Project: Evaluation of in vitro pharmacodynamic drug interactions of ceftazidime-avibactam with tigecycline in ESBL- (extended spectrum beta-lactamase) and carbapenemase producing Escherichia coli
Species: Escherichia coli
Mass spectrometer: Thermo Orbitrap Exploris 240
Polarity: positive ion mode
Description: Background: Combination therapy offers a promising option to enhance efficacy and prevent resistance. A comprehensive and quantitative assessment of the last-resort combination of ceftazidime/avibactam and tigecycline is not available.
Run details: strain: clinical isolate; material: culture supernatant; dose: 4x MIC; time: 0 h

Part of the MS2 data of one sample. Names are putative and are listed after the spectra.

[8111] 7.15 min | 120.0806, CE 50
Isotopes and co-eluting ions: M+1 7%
56.049:4[C3H6N+ (C5H4 lost)] 74.060:3 77.038:4[C6H5+ (C2H5N lost)] 91.054:5[C7H7+ (CH3N lost)] 93.070:9[C7H9+ (HCN lost)] 103.054:50[C8H7+ (NH3 lost)] 105.045:2 120.081:100[C8H10N+ precursor]
[8114] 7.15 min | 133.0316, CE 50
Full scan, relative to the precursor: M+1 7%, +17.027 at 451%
44.979:35[CHS+ (C4H8O2 lost)] 53.039:8[C4H5+ (CH4O2S lost)] 57.033:9[C3H5O+ (C2H4OS lost)] 58.995:14[C2H3S+ (C3H6O2 lost)] 61.011:100[C2H5S+ (C3H4O2 lost)] 74.990:6[C2H3OS+ (C3H6O lost)] 77.006:5[C2H5OS+ (C3H4O lost)] 85.011:9[C4H5S+ (CH4O2 lost)] 85.028:12[C4H5O2+ (CH4S lost)] 86.097:7 87.026:97[C4H7S+ (CH2O2 lost)] 87.100:21 105.001:8[C3H5O2S+ (C2H4 lost)] 133.032:32[C5H9O2S+ precursor]
[8119] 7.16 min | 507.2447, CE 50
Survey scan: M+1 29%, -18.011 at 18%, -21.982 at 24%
70.065:100[C4H8N+] 72.081:18[C4H10N+] 91.055:6[C7H7+] 98.060:5[C5H8NO+] 98.096:12[C6H12N+] 136.076:32[C8H10NO+] 162.092:5[C10H12NO+] 169.133:21[C9H17N2O+] 197.128:9[C10H17N2O2+] 233.129:6 261.124:5[C14H17N2O3+] 261.159:4[C15H21N2O2+]
[8122] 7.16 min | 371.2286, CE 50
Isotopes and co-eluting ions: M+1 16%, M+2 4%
84.044:37[C4H6NO+] 84.081:100[C5H10N+] 86.096:71[C5H12N+] 129.102:26[C6H13N2O+] 130.086:37[C6H12NO2+] 147.113:24[C6H15N2O2+] 197.128:22[C10H17N2O2+] 371.229:17[C17H31N4O5+ precursor]
[8132] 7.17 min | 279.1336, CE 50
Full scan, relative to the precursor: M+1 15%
70.065:100[C4H8N+] 71.068:37

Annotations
8111 (120.0806): Composition C8H10N+; not identified further. Possibly formed in the source.
8114 (133.0316): Composition C5H9O2S+; not identified further. Possibly formed in the source.
8119 (507.2447): Ion C24H35N4O8+, likely [M+H]+ of C24H34N4O8; structure open.
Structure candidates for C24H34N4O8 [M+H]+, most likely first: CC(C)C(NC(=O)C1CCCN1C(=O)C(N)Cc1ccc(O)cc1)C(=O)NC(CCC(=O)O)C(=O)O (in silico), p=0.21; something else, p=0.79
8122 (371.2286): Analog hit: PyroGlu-Pro-Lys | NCCCCC(NC(=O)C1CCCN1C(=O)C1CCC(=O)N1)C(=O)O | [M+H]+ | delta +16.0313 | +CH4. 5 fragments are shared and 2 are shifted. Ion C17H31N4O5+, neutral C17H30N4O5. The link is tentative.
8132 (279.1336): Ion C14H19N2O4+, likely [M+H]+ of C14H18N2O4; structure open. Class: Carboxylic acids and derivatives.
Structure candidates for C14H18N2O4 [M+H]+, most likely first: prolyltyrosine, O=C(O)C(Cc1ccc(O)cc1)NC(=O)C1CCCN1, p=0.45; something else, p=0.55
